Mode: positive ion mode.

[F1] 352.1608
81.034 19 C5H5O+
81.070 12 C6H9+
85.029 100 C4H5O2+
87.008 37 C3H3O3+
91.054 10 C7H7+
93.070 11 C7H9+
97.029 65 C5H5O2+
99.044 18 C5H7O2+
105.018 88 C3H5O4+
109.029 28 C6H5O2+
111.081 11 C7H11O+
127.039 93 C6H7O3+
145.050 39 C6H9O4+
159.029 17 C6H7O5+
177.091 12 C11H13O2+
190.086 12 C11H12NO2+
195.102 19 C11H15O3+
231.050 24
ID: Ion C14H26NO9+, likely [M+NH4]+ of C14H22O9; structure open. Estimated probability 0.94. tR 9.1 min.
Chance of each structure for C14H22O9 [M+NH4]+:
  CC(C)=CCOC1OC(COC(=O)CC(=O)O)C(O)C(O)C1O (in silico): 0.10
  C=CC(C)(C)OC1OC(COC(=O)CC(=O)O)C(O)C(O)C1O (in silico): 0.04
  none of these: 0.86

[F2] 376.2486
91.054 17 C7H7+
93.070 8 C7H9+
95.049 23 C6H7O+
105.070 9 C8H9+
107.049 11 C7H7O+
109.065 8 C7H9O+
121.065 100 C8H9O+
129.070 12 C10H9+
131.086 8 C10H11+
133.101 17 C10H13+
135.080 12 C9H11O+
138.091 19 C8H12NO+
147.117 8 C11H15+
149.096 11 C10H13O+
151.112 19 C10H15O+
175.112 17 C12H15O+
193.122 22 C12H17O2+
376.249 58 C22H34NO4+ (precursor)
ID: The ion is C22H34NO4+. Estimated probability 0.99. tR 9.1 min.

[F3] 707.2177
71.049 9 C4H7O+
85.029 15 C4H5O2+
97.065 3
129.055 3
299.054 5 C16H11O6+
301.034 6 C15H9O7+
303.049 3
313.034 14 C16H9O7+
333.144 6
355.081 14 C19H15O7+
399.108 100 C21H19O8+
447.348 3
ID: Tentative composition C33H39O17+. Estimated probability 0.68. tR 9.1 min.

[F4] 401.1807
79.054 22 C6H7+
81.034 47 C5H5O+
81.070 65 C6H9+
85.028 30 C4H5O2+
93.070 36 C7H9+
95.049 33 C6H7O+
105.070 42 C8H9+
107.086 41 C8H11+
109.065 43 C7H9O+
109.101 22 C8H13+
119.086 84 C9H11+
121.101 27 C9H13+
123.044 100 C7H7O2+
135.117 21 C10H15+
145.101 44 C11H13+
151.075 30 C9H11O2+
157.101 25 C12H13+
159.117 32 C12H15+
ID: Ion C19H29O9+, likely [M+H]+ of C19H28O9; structure open. Estimated probability 0.87. tR 9.2 min.

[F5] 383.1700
81.034 53 C5H5O+
81.070 77 C6H9+
85.029 70 C4H5O2+
93.070 95 C7H9+
95.049 53 C6H7O+
105.070 64 C8H9+
107.086 100 C8H11+
109.065 46 C7H9O+
109.101 56 C8H13+
119.086 64 C9H11+
121.101 54 C9H13+
123.044 59 C7H7O2+
133.101 54 C10H13+
135.117 56 C10H15+
145.101 42 C11H13+
147.117 40 C11H15+
243.138 47 C16H19O2+
261.148 47 C16H21O3+
ID: The ion is C19H27O8+. Estimated probability 0.93. tR 9.2 min.

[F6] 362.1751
91.054 6 C7H7+
93.070 12 C7H9+
95.049 4 C6H7O+
103.054 6 C8H7+
121.065 100 C8H9O+
167.073 6
168.080 2
180.081 3
196.112 33 C14H14N+
214.123 49 C14H16NO+
242.118 99 C15H16NO2+
362.175 20 C23H24NO3+ (precursor)
ID: The ion is C23H24NO3+. Estimated probability 0.97. tR 9.2 min.

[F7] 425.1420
79.055 1
81.070 3 C6H9+
91.054 3 C7H7+
93.070 2 C7H9+
95.086 2 C7H11+
105.070 2 C8H9+
107.086 2
119.086 2
121.065 1
147.044 2 C9H7O2+
175.073 2
177.055 1
177.089 3 C9H14NaO2+
254.176 2
339.142 15 C15H24NaO7+
363.142 2
381.152 42 C17H26NaO8+
425.142 100 C18H26NaO10+ (precursor)
ID: Ion C18H26NaO10+, likely [M+Na]+ of C18H26O10; structure open. Estimated probability 0.96. tR 9.2 min.

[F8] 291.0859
93.034 12 C6H5O+
97.028 10 C5H5O2+
129.070 28 C10H9+
141.070 11 C11H9+
151.039 15 C8H7O3+
157.065 46 C11H9O+
167.050 13 C12H7O+
169.065 15 C12H9O+
185.060 19 C12H9O2+
189.091 47 C12H13O2+
199.075 34 C13H11O2+
213.055 10 C13H9O3+
215.070 10 C13H11O3+
217.086 42 C13H13O3+
227.070 34 C14H11O3+
245.081 100 C14H13O4+
273.076 11 C15H13O5+
291.085 71 C15H15O6+ (precursor)
ID: Ion C15H15O6+, likely [M+H]+ of C15H14O6; structure open. Estimated probability 0.90. tR 9.3 min.

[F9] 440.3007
71.049 2
86.060 31 C4H8NO+
87.044 23 C4H7O2+
88.076 14 C4H10NO+
100.076 3
110.096 2
138.091 3
156.102 77 C8H14NO2+
174.113 100 C8H16NO3+
287.037 4
289.053 2
ID: Tentative composition C24H42NO6+. Estimated probability 0.81. tR 9.3 min.

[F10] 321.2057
79.054 58 C6H7+
81.070 60 C6H9+
91.054 67 C7H7+
93.070 67 C7H9+
95.086 35 C7H11+
105.070 57 C8H9+
107.086 92 C8H11+
117.070 36 C9H9+
119.086 46 C9H11+
131.086 73 C10H11+
133.101 45 C10H13+
145.101 100 C11H13+
149.096 37
187.148 36
201.164 35
211.148 37
229.159 64
321.206 89 C19H29O4+ (precursor)
ID: Tentative: 3-HYDROXY-4-(SUCCIN-2-YL)-CARYOLANE delta-LACTONE (C19H28O4, [M+H]+), CC12CCC3C(CC3(C)C)C3(C1)OC(=O)CC(C(=O)O)C3CC2, or a close isomer. Compound class: Organoheterocyclic compounds > Lactones. tR 9.3 min.

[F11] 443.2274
79.054 80 C6H7+
81.034 34 C5H5O+
81.070 51 C6H9+
85.029 53 C4H5O2+
91.054 64 C7H7+
93.070 100 C7H9+
95.049 29 C6H7O+
95.086 33 C7H11+
97.028 43 C5H5O2+
105.070 53 C8H9+
107.086 30 C8H11+
119.086 38 C9H11+
127.039 27 C6H7O3+
129.070 32 C10H9+
147.117 70 C11H15+
171.117 65 C13H15+
207.138 55 C13H19O2+
281.174 87 C16H25O4+
ID: The ion is C22H35O9+. Estimated probability 0.98. tR 9.3 min.

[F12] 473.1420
81.070 2 C6H9+
95.086 2 C7H11+
105.070 2 C8H9+
121.065 2 C8H9O+
131.085 2 C10H11+
136.062 3
149.096 2 C10H13O+
161.133 4 C12H17+
197.042 2 C7H10NaO5+
271.205 5
272.209 2
299.088 12 C15H16NaO5+
411.141 2 C21H24NaO7+
412.321 7
413.324 4
427.136 13 C21H24NaO8+
455.132 27 C22H24NaO9+
473.142 100 C22H26NaO10+ (precursor)
ID: Ion C22H26NaO10+, likely [M+Na]+ of C22H26O10; structure open. Estimated probability 0.97. tR 9.5 min.

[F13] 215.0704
91.054 5 C7H7+
115.054 6 C9H7+
117.070 5 C9H9+
129.070 3 C10H9+
131.086 14 C10H11+
141.070 46 C11H9+
144.057 3
145.065 3 C10H9O+
145.101 2
159.044 2 C10H7O2+
159.081 7 C11H11O+
169.065 25 C12H9O+
173.060 9 C11H9O2+
187.075 12 C12H11O2+
197.060 4 C13H9O2+
200.047 5 C12H8O3+•
205.086 5
215.070 100 C13H11O3+ (precursor)
ID: The ion is C13H11O3+. Estimated probability 1.00. tR 9.5 min.

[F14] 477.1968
81.070 34 C6H9+
85.029 45 C4H5O2+
93.070 47 C7H9+
105.070 32 C8H9+
107.086 55 C8H11+
113.023 20 C5H5O3+
121.065 28 C8H9O+
121.101 51 C9H13+
135.117 18 C10H15+
145.101 39 C11H13+
149.096 24 C10H13O+
163.112 100 C11H15O+
167.107 43 C10H15O2+
169.086 65 C9H13O3+
181.122 23 C11H17O2+
191.107 58 C12H15O2+
209.118 22 C12H17O3+
227.128 41 C12H19O4+
ID: Ion C21H33O12+, likely [M+H]+ of C21H32O12; structure open. Estimated probability 0.71. tR 9.5 min.

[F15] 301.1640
79.054 22 C6H7+
81.070 70 C6H9+
93.070 92 C7H9+
95.086 22 C7H11+
105.070 35 C8H9+
107.086 67 C8H11+
109.065 28 C7H9O+
121.101 83 C9H13+
135.117 25 C10H15+
145.101 43 C11H13+
149.096 31 C10H13O+
163.112 100 C11H15O+
167.107 50 C10H15O2+
169.086 85 C9H13O3+
181.122 23 C11H17O2+
191.107 51 C12H15O2+
209.117 25 C12H17O3+
301.164 99 C15H25O6+ (precursor)
ID: Tentative composition C15H25O6+. Estimated probability 0.76. tR 9.6 min.

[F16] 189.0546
91.054 4 C7H7+
105.070 4 C8H9+
115.054 7 C9H7+
119.086 4
133.065 2
133.101 4
143.049 13 C10H7O+
143.086 3
146.036 4
147.117 3
156.093 2
160.052 8
161.060 100 C10H9O2+
161.096 3
165.021 2
171.117 4
174.104 2
189.055 57 C11H9O3+ (precursor)
ID: The ion is C11H9O3+. Class: Naphthalenes. Estimated probability 1.00. tR 9.6 min.

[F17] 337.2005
79.054 44 C6H7+
81.070 44 C6H9+
91.054 36 C7H7+
93.070 35 C7H9+
95.086 29 C7H11+
97.029 20 C5H5O2+
97.065 17 C6H9O+
105.070 19 C8H9+
107.086 27 C8H11+
119.086 36 C9H11+
121.101 38 C9H13+
123.081 15 C8H11O+
131.086 32 C10H11+
133.101 25 C10H13+
143.070 16 C7H11O3+
149.096 22 C10H13O+
245.154 16 C16H21O2+
337.200 100 C19H29O5+ (precursor)
ID: Ion C19H29O5+, likely [M+H]+ of C19H28O5; structure open. Estimated probability 0.79. tR 9.7 min.

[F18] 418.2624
79.054 9 C6H7+
81.070 44 C6H9+
83.086 18 C6H11+
91.054 11 C7H7+
93.070 16 C7H9+
95.086 67 C7H11+
105.070 21 C8H9+
107.086 10 C8H11+
119.086 35 C9H11+
121.101 13 C9H13+
122.027 74 C3H8NO2S+
133.101 25 C10H13+
135.117 20 C10H15+
137.133 23 C10H17+
161.133 100 C12H17+
179.143 79 C12H19O+
197.154 13 C12H21O2+
279.231 10 C18H31O2+
ID: Ion C21H40NO5S+, likely [M+H]+ of C21H39NO5S; structure open. Estimated probability 0.97. tR 9.7 min.

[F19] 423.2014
81.034 25 C5H5O+
83.049 13 C5H7O+
95.086 26 C7H11+
97.028 89 C5H5O2+
107.086 19 C8H11+
109.028 47 C6H5O2+
109.101 92 C8H13+
119.086 39 C9H11+
121.101 14 C9H13+
123.080 14 C8H11O+
127.039 65 C6H7O3+
133.101 24 C10H13+
135.117 100 C10H15+
137.096 18 C9H13O+
175.148 42 C13H19+
193.159 67 C13H21O+
211.169 36 C13H23O2+
213.039 21 C9H9O6+
ID: The ion is C22H31O8+. Estimated probability 0.99. tR 9.8 min.

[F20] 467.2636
79.054 62 C6H7+
81.070 71 C6H9+
85.029 90 C4H5O2+
91.054 79 C7H7+
93.070 86 C7H9+
95.086 69 C7H11+
97.028 71 C5H5O2+
105.070 93 C8H9+
107.086 58 C8H11+
119.086 93 C9H11+
131.086 72 C10H11+
133.101 100 C10H13+
145.101 88 C11H13+
147.117 65 C11H15+
157.101 59 C12H13+
171.117 62 C13H15+
213.164 65 C16H21+
467.264 86 C25H39O8+ (precursor)
ID: The ion is C25H39O8+. Estimated probability 0.96. tR 9.8 min.

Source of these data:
Species: Solanum lycopersicum
Mass spectrometer: Q Exactive
Material: Leaves
Extract: methanol-water (1:1)
Method: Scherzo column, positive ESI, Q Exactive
Study: Tomato Endophyte Positive Mode
